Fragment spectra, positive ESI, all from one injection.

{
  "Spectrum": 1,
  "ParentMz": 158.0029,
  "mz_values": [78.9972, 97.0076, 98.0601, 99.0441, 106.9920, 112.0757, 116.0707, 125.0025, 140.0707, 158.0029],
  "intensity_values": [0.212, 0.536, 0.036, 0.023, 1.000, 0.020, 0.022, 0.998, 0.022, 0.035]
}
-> No confident match or formula. tR 1.1 min.

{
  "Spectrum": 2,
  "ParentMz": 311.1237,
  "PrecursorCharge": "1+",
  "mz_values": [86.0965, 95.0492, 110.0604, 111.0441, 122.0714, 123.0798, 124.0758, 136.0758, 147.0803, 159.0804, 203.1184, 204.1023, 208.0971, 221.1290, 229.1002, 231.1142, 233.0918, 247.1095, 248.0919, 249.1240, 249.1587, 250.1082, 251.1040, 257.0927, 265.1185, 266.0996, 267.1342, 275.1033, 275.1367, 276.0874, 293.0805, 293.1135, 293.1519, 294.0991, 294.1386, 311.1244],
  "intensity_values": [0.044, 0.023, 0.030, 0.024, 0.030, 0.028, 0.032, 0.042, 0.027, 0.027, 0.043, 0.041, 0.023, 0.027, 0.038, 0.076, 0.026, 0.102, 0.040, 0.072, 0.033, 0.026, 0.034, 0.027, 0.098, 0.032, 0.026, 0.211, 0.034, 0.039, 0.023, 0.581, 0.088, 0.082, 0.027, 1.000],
  "ann": ["C5H12N+", "C6H7O+", "C6H8NO+", "C6H7O2+", "", "C8H11O+", "C7H10NO+", "C8H10NO+", "C10H11O+", "C11H11O+", "C12H15N2O+", "C12H14NO2+", "", "C12H17N2O2+", "", "", "C12H13N2O3+", "", "C13H14NO4+", "C13H17N2O3+", "", "C13H16NO4+", "", "C14H13N2O3+", "C13H17N2O4+", "", "C13H19N2O4+", "C14H15N2O4+", "", "C14H14NO5+", "", "C14H17N2O5+", "", "", "", "C14H19N2O6+ precursor"]
}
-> Likely formula C14H18N2O6 ([M+H]+, ion C14H19N2O6+). Estimated probability 0.88. tR 1.1 min.

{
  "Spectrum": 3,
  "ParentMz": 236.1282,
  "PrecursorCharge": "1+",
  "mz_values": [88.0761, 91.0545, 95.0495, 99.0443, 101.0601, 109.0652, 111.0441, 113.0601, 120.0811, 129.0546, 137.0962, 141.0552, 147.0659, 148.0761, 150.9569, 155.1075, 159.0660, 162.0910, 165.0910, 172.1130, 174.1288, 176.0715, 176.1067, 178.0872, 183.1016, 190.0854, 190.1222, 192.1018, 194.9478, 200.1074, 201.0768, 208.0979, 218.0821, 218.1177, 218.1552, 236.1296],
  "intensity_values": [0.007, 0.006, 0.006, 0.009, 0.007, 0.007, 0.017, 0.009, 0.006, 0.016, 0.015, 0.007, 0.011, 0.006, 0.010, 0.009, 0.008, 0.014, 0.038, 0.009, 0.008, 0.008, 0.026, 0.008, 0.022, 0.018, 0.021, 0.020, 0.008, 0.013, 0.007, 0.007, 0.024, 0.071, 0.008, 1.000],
  "ann": ["C4H10NO+", "C7H7+", "C6H7O+", "C5H7O2+", "C5H9O2+", "C7H9O+", "C6H7O2+", "C6H9O2+", "C8H10N+", "C6H9O3+", "C9H13O+", "C7H9O3+", "", "C9H10NO+", "", "C9H15O2+", "", "C10H12NO+", "C10H13O2+", "C12H14N+", "C12H16N+", "C10H10NO2+", "C11H14NO+", "C10H12NO2+", "C10H15O3+", "C11H12NO2+", "C12H16NO+", "C11H14NO2+", "", "C13H14NO+", "", "", "", "C13H16NO2+", "", "C13H18NO3+ precursor"]
}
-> Likely formula C13H17NO3 ([M+H]+, ion C13H18NO3+). Estimated probability 0.70. tR 1.1 min.

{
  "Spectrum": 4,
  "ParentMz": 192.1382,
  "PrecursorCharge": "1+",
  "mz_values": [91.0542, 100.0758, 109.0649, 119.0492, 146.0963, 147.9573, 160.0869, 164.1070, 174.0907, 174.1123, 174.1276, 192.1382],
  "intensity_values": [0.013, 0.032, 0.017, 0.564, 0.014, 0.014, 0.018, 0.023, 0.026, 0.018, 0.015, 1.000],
  "ann": ["", "C5H10NO+", "", "C8H7O+", "", "", "", "C10H14NO+", "", "", "", "C12H18NO+ precursor"]
}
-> Ion formula C12H18NO+; adduct and structure open. Class: Benzene and substituted derivatives. Estimated probability 1.00. tR 1.2 min.

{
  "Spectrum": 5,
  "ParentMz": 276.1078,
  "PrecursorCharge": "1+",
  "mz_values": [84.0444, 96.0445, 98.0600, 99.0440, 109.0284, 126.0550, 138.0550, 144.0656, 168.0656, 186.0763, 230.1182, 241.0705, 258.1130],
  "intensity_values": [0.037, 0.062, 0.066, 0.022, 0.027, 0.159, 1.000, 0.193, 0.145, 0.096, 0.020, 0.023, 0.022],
  "ann": ["", "C5H6NO+", "C5H8NO+", "", "", "C6H8NO2+", "C7H8NO2+", "C6H10NO3+", "C8H10NO3+", "C8H12NO4+", "", "", ""]
}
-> Ion formula C11H18NO7+; adduct and structure open. Class: Organooxygen compounds. Estimated probability 1.00. tR 1.2 min.

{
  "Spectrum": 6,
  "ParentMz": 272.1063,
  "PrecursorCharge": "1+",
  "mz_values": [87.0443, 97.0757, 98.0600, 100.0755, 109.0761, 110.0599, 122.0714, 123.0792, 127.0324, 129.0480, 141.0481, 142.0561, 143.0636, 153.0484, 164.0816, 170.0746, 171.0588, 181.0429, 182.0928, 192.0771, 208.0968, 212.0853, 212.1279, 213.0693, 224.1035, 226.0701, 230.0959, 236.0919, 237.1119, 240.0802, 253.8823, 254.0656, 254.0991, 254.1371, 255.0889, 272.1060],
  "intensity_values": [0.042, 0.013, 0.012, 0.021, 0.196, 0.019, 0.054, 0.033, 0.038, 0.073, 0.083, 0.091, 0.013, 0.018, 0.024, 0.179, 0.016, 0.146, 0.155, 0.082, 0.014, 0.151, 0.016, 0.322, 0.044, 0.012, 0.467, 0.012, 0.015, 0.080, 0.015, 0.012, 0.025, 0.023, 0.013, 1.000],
  "ann": ["C4H7O2+", "", "", "C5H10NO+", "C6H9N2+", "", "C6H8N3+", "", "C5H7N2S+", "C5H9N2S+", "C6H9N2S+", "", "", "", "C8H10N3O+", "C7H12N3S+", "", "C8H9N2OS+", "C8H12N3O2+", "C9H10N3O2+", "", "C9H14N3OS+", "", "C9H13N2O2S+", "C10H14N3O3+", "", "C9H16N3O2S+", "", "", "C10H14N3O2S+", "", "", "", "", "", "C11H18N3O3S+ precursor"]
}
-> Likely formula C11H17N3O3S ([M+H]+, ion C11H18N3O3S+). Class: Carboxylic acids and derivatives. Estimated probability 0.98. tR 1.2 min.
Candidates for C11H17N3O3S [M+H]+, with the chance of each: COC(=O)C(Cc1c(SC)ncn1C)NC(C)=O (in silico), p=0.11 | not listed, p=0.89

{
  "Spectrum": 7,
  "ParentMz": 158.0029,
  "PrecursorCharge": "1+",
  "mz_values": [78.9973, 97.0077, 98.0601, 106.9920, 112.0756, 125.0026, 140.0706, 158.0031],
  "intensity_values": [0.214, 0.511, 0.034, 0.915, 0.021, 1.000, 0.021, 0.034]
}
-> Unassigned. tR 1.2 min.

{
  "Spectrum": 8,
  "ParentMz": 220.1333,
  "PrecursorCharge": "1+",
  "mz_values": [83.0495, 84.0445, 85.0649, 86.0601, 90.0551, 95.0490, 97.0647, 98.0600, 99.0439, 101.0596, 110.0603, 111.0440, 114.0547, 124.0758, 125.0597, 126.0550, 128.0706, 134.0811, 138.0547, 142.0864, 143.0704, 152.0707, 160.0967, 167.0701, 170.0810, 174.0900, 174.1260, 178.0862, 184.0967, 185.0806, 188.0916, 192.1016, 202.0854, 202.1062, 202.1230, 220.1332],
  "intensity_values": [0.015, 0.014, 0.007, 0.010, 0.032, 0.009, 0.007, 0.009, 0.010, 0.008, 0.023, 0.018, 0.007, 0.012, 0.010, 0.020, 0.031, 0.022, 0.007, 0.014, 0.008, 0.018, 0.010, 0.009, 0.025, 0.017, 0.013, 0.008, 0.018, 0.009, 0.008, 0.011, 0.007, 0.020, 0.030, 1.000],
  "ann": ["C5H7O+", "C4H6NO+", "C5H9O+", "C4H8NO+", "C3H8NO2+", "C6H7O+", "C6H9O+", "C5H8NO+", "C5H7O2+", "C5H9O2+", "C6H8NO+", "C6H7O2+", "C5H8NO2+", "C7H10NO+", "C7H9O2+", "C6H8NO2+", "C6H10NO2+", "", "C7H8NO2+", "C7H12NO2+", "", "C8H10NO2+", "", "", "", "", "", "C10H12NO2+", "", "", "", "C11H14NO2+", "", "", "C13H16NO+", "C13H18NO2+ precursor"]
}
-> Ion formula C13H18NO2+; adduct and structure open. Estimated probability 1.00. tR 1.3 min.

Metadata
Source given for the study: environmental samples
Acquired on: Q Exactive
Study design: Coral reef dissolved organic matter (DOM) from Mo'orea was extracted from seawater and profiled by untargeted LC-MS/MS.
Method: Q Exactive LC-MS/MS, PPL extract
Material: seawater DOM (PPL extract)
Setting: coral reef, Mo'orea
Project: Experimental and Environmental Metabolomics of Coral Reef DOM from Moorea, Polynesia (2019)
